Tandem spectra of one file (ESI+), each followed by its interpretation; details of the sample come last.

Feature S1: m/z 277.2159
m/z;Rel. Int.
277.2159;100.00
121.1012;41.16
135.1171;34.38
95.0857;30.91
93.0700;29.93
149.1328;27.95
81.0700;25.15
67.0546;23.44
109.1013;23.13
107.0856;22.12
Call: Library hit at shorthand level: FA 18:3;O | C18H30O3 | [M+H-H2O]+. It comes off at 294 s.

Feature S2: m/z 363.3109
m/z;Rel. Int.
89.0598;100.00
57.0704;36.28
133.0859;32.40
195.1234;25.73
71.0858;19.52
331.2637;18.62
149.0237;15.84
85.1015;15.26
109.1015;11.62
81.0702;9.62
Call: Tentative: 3,6,9,12-Tetraoxatetracosan-1-ol (C20H42O5, [M+H]+), CCCCCCCCCCCCOCCOCCOCCOCCO, or a close isomer. The spectrum does not place double bonds or branches. It comes off at 298 s.

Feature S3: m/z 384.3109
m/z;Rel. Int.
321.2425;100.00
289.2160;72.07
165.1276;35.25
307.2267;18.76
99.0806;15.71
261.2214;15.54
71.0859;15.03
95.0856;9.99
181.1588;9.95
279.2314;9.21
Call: Likely formula C22H38O4 ([M+NH4]+, ion C22H42NO4+). Confidence 0.96. It comes off at 293 s.

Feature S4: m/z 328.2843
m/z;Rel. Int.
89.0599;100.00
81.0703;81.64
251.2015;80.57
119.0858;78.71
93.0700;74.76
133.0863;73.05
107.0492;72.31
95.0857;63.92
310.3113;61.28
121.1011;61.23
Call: The ion is C19H38NO3+. Confidence 1.00. It comes off at 295 s.

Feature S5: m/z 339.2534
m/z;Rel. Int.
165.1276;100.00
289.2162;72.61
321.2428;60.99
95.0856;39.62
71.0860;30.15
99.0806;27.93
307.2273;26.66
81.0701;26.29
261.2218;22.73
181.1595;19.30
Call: Likely formula C20H34O4 ([M+H]+, ion C20H35O4+). Confidence 0.96. It comes off at 291 s.

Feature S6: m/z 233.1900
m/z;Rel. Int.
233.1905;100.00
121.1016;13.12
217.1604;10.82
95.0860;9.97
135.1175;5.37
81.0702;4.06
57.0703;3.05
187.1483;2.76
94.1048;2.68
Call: The ion is C16H25O+. Confidence 1.00. It comes off at 288 s.
Ranked candidates for C16H24O [M+H]+: 1-(2,6,6-Trimethyl-2-cyclohexen-1-yl)-1,6-heptadien-3-one, C=CCCC(=O)C=CC1C(C)=CCCC1(C)C 0.07 | 2,6-ditert-butyl-4-ethenylphenol, C=Cc1cc(C(C)(C)C)c(O)c(C(C)(C)C)c1 0.05 | something else 0.88

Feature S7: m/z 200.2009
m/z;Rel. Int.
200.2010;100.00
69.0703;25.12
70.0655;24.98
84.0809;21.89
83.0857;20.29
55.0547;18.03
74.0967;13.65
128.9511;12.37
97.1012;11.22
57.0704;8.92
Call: The ion is C12H26NO+. Confidence 1.00. It comes off at 295 s.

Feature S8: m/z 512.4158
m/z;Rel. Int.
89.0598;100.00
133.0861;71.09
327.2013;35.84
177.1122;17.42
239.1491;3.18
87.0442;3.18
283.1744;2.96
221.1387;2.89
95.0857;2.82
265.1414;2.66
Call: Likely formula C26H54O8 ([M+NH4]+, ion C26H58NO8+). Class: Organooxygen compounds. Confidence 0.96. It comes off at 290 s.
Ranked candidates for C26H54O8 [M+NH4]+: Dodecylheptaglycol, CCCCCCCCCCCCOCCOCCOCCOCCOCCOCCOCCO 0.30 | CCCCCCCCCCC(C)OCCOCCOCCOCCOCCOCCOCCO (in silico) 0.05 | something else 0.65

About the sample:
Source given for the study: environmental samples
Acquired on: Q Exactive
Preparation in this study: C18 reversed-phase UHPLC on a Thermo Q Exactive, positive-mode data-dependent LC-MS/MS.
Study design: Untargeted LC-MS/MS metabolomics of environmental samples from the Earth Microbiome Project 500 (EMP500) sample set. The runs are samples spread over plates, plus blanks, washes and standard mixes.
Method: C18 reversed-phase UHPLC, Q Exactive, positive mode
Dataset: EMP 500 Metabolomics
